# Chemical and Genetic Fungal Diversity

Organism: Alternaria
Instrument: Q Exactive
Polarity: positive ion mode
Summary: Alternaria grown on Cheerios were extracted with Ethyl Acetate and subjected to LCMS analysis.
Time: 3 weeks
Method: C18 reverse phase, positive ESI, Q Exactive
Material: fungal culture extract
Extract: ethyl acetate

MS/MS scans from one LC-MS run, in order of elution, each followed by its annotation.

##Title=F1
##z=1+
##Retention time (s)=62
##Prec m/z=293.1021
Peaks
1. (257.0810,100) C15H13O4+ (loss of 2 H2O)
2. (275.0915,36) C15H15O5+ (loss of H2O)
3. (229.0862,22) C14H13O3+ (loss of CH2O2 + H2O)
4. (258.0844,8)
5. (288.0533,7)
6. (201.0912,7) C13H13O2+ (loss of C2H4O4)
7. (239.0702,7) C15H11O3+ (loss of 3 H2O)
8. (293.1026,5) C15H17O6+ (precursor)
9. (270.0439,5)
10. (213.0911,5) C14H13O2+ (loss of CH4O4)
-> [M+H]+, C15H16O6, COc1cc(O)c2c(c1)C1=CC(O)C(O)CC1(C)OC2=O, Altenuene [level 2]

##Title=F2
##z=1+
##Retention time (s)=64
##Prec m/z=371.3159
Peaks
1. (147.0653,100) C6H11O4+
2. (129.0547,72) C6H9O3+
3. (111.0441,45) C6H7O2+
4. (101.0598,44) C5H9O2+
5. (71.0856,25) C5H11+
6. (57.0702,18) C4H9+
7. (55.0546,7) C4H7+
8. (83.0493,6)
9. (73.0286,5)
10. (148.0684,3)
-> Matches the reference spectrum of Di(2-ethylhexyl) adipate. Formula C22H42O4, ion [M+H]+, structure CCCCC(CC)COC(=O)CCCCC(=O)OCC(CC)CCCC.

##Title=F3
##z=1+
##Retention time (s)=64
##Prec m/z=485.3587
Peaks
1. (485.3588,100) C26H49N2O6+ (precursor)
2. (102.0915,90) C5H12NO+
3. (184.1698,50) C11H22NO+
4. (302.1963,14) C15H28NO5+
5. (385.2696,9) C20H37N2O5+
6. (202.1076,7) C9H16NO4+
7. (123.1169,7) C9H15+
8. (128.1071,6) C7H14NO+
9. (84.0809,5) C5H10N+
10. (185.1733,4)
-> Likely formula C26H48N2O6 ([M+H]+, ion C26H49N2O6+). (p = 0.98).
Ranked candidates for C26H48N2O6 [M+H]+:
CC1(C)CC(OC(=O)CCC(=O)OC2CC(C)(C)N(CCO)C(C)(C)C2)CC(C)(C)N1CCO, p=0.49
CCON1C(C)(C)CC(OC(=O)CCC(=O)OC2CC(C)(C)N(OCC)C(C)(C)C2)CC1(C)C, p=0.05
other, p=0.46

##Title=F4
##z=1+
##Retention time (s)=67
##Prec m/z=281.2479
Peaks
1. (83.0856,100) C6H11+
2. (69.0700,98) C5H9+
3. (97.1013,96) C7H13+
4. (245.2266,74) C18H29+ (loss of 2 H2O)
5. (95.0856,62) C7H11+
6. (263.2372,59) C18H31O+ (loss of H2O)
7. (81.0700,58) C6H9+
8. (258.0348,58)
9. (111.1169,54) C8H15+
10. (109.1013,49) C8H13+
-> Ion formula C18H33O2+; adduct and structure open. (p = 1.00)

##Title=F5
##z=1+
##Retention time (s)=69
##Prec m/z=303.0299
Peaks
1. (273.0194,100) C11H11Cl2N2O2+ (loss of CH2O)
2. (285.0193,52) C12H11Cl2N2O2+ (loss of H2O)
3. (113.0598,25) C6H9O2+
4. (158.0601,24) C10H8NO+
5. (163.0867,21) C9H11N2O+
6. (146.0601,20) C9H8NO+
7. (219.0321,18) C11H8ClN2O+ (loss of CH5ClO2)
8. (118.0651,17) C8H8N+
9. (255.0088,15) C11H9Cl2N2O+ (loss of CH4O2)
10. (176.0707,15) C10H10NO2+
-> Likely formula C12H12Cl2N2O3 ([M+H]+, ion C12H13Cl2N2O3+). (p = 0.92)

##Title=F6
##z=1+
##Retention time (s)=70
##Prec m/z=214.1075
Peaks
1. (172.0969,100) C8H14NO3+ (loss of C2H2O)
2. (151.0728,42)
3. (214.1075,25) C10H16NO4+ (precursor)
4. (86.0965,10) C5H12N+
5. (57.0702,10) C4H9+
6. (85.0649,6) C5H9O+
7. (110.0602,5) C6H8NO+
8. (173.1005,5)
9. (139.0729,4)
10. (151.0214,4)
-> Ion formula C10H16NO4+; adduct and structure open. (p = 1.00)

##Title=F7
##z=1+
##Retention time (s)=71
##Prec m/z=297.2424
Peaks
1. (279.2319,100) C18H31O2+ (loss of H2O)
2. (226.0389,94)
3. (252.0180,86)
4. (81.0701,77) C6H9+
5. (256.2640,75)
6. (95.0856,73) C7H11+
7. (71.0857,66) C5H11+
8. (184.0287,62)
9. (110.0601,61)
10. (211.0657,57)
-> Ion formula C18H33O3+; adduct and structure open. (p = 1.00)

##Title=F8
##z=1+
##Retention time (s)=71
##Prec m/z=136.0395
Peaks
1. (136.0395,100) C7H6NO2+ (precursor)
2. (108.0445,27) C6H6NO+ (loss of CO)
3. (80.0495,7) C5H6N+ (loss of C2O2)
4. (109.0285,5) C6H5O2+ (loss of HCN)
5. (127.0391,3)
6. (91.0543,2)
7. (109.0649,2)
8. (79.0544,2)
9. (81.0700,2)
10. (126.0549,2)
-> Ion formula C7H6NO2+; adduct and structure open. (p = 0.98)

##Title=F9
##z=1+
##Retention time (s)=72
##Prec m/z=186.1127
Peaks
1. (102.0914,100) C5H12NO+ (loss of C4H4O2)
2. (57.0702,100) C4H9+
3. (102.0550,96) C4H8NO2+ (loss of C5H8O)
4. (85.0285,52) C4H5O2+
5. (146.0068,44)
6. (155.0121,40)
7. (68.9972,30) C3HO2+
8. (113.9637,25)
9. (110.0601,19) C6H8NO+ (loss of C3H8O2)
10. (131.9744,18)
-> Ion formula C9H16NO3+; adduct and structure open. (p = 0.96)

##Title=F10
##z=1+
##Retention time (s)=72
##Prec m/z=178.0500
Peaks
1. (178.0500,100) C9H8NO3+ (precursor)
2. (136.0394,49) C7H6NO2+ (loss of C2H2O)
3. (160.0394,23) C9H6NO2+ (loss of H2O)
4. (132.0445,13) C8H6NO+ (loss of CH2O2)
5. (108.0444,10) C6H6NO+ (loss of C3H2O2)
6. (119.0492,4) C8H7O+ (loss of CHNO2)
7. (161.0597,4)
8. (147.0259,3)
9. (110.0601,3)
10. (137.0430,2)
-> Ion formula C9H8NO3+; adduct and structure open. May be an in-source fragment. (p = 1.00)

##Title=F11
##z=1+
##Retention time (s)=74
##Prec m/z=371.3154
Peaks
1. (147.0653,100) C6H11O4+
2. (129.0547,77) C6H9O3+
3. (101.0599,43) C5H9O2+
4. (111.0442,43) C6H7O2+
5. (71.0857,26) C5H11+
6. (57.0702,19) C4H9+
7. (55.0546,6) C4H7+
8. (83.0492,5)
9. (73.0285,4)
10. (91.0574,3)
-> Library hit: Di(2-ethylhexyl) adipate; C22H42O4; [M+H]+; CCCCC(CC)COC(=O)CCCCC(=O)OCC(CC)CCCC.

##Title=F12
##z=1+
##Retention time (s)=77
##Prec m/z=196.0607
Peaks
1. (178.0500,100) C9H8NO3+ (loss of H2O)
2. (136.0394,71) C7H6NO2+ (loss of C2H4O2)
3. (110.0601,37) C6H8NO+ (loss of C3H2O3)
4. (196.0606,15) C9H10NO4+ (precursor)
5. (165.0884,9)
6. (108.0444,6) C6H6NO+ (loss of C3H4O3)
7. (160.0394,5) C9H6NO2+ (loss of 2 H2O)
8. (132.0445,5) C8H6NO+ (loss of CH2O2 + H2O)
9. (179.0536,4)
10. (87.0078,4) C3H3O3+
-> Ion formula C9H10NO4+; adduct and structure open. (p = 1.00)

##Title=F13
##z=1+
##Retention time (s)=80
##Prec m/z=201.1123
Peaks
1. (165.0912,100) C10H13O2+ (loss of 2 H2O)
2. (183.1023,60) C10H15O3+ (loss of H2O)
3. (201.1117,42) C10H17O4+ (precursor)
4. (137.0962,35) C9H13O+ (loss of CH2O2 + H2O)
5. (119.0856,28) C9H11+ (loss of CH6O4)
6. (93.0699,26) C7H9+
7. (79.0543,25) C6H7+
8. (147.0805,25) C10H11O+ (loss of 3 H2O)
9. (131.9743,23)
10. (109.1012,20) C8H13+ (loss of C2H4O4)
-> Ion formula C10H17O4+; adduct and structure open. (p = 1.00)

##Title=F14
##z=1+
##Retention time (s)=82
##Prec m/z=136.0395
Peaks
1. (136.0394,100) C7H6NO2+ (precursor)
2. (108.0444,42) C6H6NO+ (loss of CO)
3. (109.0285,6) C6H5O2+ (loss of HCN)
4. (127.0390,4)
5. (80.0495,3) C5H6N+ (loss of C2O2)
6. (91.0543,3)
7. (81.0336,3) C5H5O+ (loss of C2HNO)
8. (109.0647,2)
9. (109.0479,2)
10. (81.0699,2)
-> Ion formula C7H6NO2+; adduct and structure open. (p = 0.98)

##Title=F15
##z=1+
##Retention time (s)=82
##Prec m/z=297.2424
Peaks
1. (279.2320,100) C18H31O2+ (loss of H2O)
2. (256.2634,84)
3. (226.0386,74)
4. (95.0856,66) C7H11+
5. (81.0699,64) C6H9+
6. (71.0856,61) C5H11+
7. (252.0180,59)
8. (99.0805,45) C6H11O+
9. (109.1012,44) C8H13+
10. (211.0656,41)
-> Ion formula C18H33O3+; adduct and structure open. (p = 1.00)

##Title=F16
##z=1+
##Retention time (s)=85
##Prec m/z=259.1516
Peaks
1. (165.0885,100) C6H9N6+ (loss of C3H10O3)
2. (195.0991,74) C7H11N6O+ (loss of C2H8O2)
3. (227.1252,24) C8H15N6O2+ (loss of CH4O)
4. (151.0728,21)
-> Likely formula C9H18N6O3 ([M+H]+, ion C9H19N6O3+). (p = 0.97).
Ranked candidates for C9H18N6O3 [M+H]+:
COCNc1nc(NCOC)nc(NCOC)n1, p=0.45
COCNc1nc(N)nc(N(COC)COC)n1, p=0.24
other, p=0.31

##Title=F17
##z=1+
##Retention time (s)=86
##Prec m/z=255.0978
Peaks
1. (165.0660,100) C8H9N2O2+ (loss of C3H6O3)
2. (195.0766,74) C9H11N2O3+ (loss of C2H4O2)
3. (237.0875,61) C11H13N2O4+ (loss of H2O)
4. (131.0731,35) C9H9N+•
5. (177.0661,33) C9H9N2O2+ (loss of C2H6O3)
6. (173.0836,20)
7. (207.0768,16) C10H11N2O3+ (loss of CH4O2)
8. (110.0601,15) C6H8NO+
9. (123.0443,9) C7H7O2+
10. (219.0768,9) C11H11N2O3+ (loss of 2 H2O)
-> Ion formula C11H15N2O5+; adduct and structure open. (p = 1.00)

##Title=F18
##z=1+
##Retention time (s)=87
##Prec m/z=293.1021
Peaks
1. (257.0810,100) C15H13O4+ (loss of 2 H2O)
2. (275.0916,37) C15H15O5+ (loss of H2O)
3. (229.0862,24) C14H13O3+ (loss of CH2O2 + H2O)
4. (258.0845,11)
5. (293.1019,8) C15H17O6+ (precursor)
6. (288.0532,6)
7. (201.0912,6)
8. (239.0702,6) C15H11O3+ (loss of 3 H2O)
9. (213.0912,5) C14H13O2+ (loss of CH4O4)
10. (209.0188,4)
-> [M+H]+ of C15H16O6. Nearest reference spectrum Altenuene, COc1cc(O)c2c(c1)C1=CC(O)C(O)CC1(C)OC2=O; the fit is partial, so an isomer is as likely.

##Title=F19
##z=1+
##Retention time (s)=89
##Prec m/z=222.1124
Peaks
1. (149.0234,100) C8H5O3+ (loss of C4H11N)
2. (222.1124,55) C12H16NO3+ (precursor)
3. (58.0654,16)
4. (178.1227,16) C11H16NO+ (loss of CO2)
5. (119.0492,15) C8H7O+
6. (181.0854,13) C10H13O3+ (loss of C2H3N)
7. (180.1018,12) C10H14NO2+ (loss of C2H2O)
8. (135.0804,7) C9H11O+ (loss of C3H5NO2)
9. (205.0843,7)
10. (97.0887,6)
-> Ion formula C12H16NO3+; adduct and structure open. (p = 1.00)

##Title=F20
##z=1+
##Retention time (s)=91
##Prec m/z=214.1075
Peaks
1. (172.0968,100) C8H14NO3+ (loss of C2H2O)
2. (151.0728,28)
3. (214.1074,27) C10H16NO4+ (precursor)
4. (57.0702,9) C4H9+
5. (86.0964,9) C5H12N+
6. (85.0648,6) C5H9O+
7. (196.0968,6) C10H14NO3+ (loss of H2O)
8. (149.9405,5)
9. (173.1005,5)
10. (70.0652,3)
-> Ion formula C10H16NO4+; adduct and structure open. (p = 1.00)
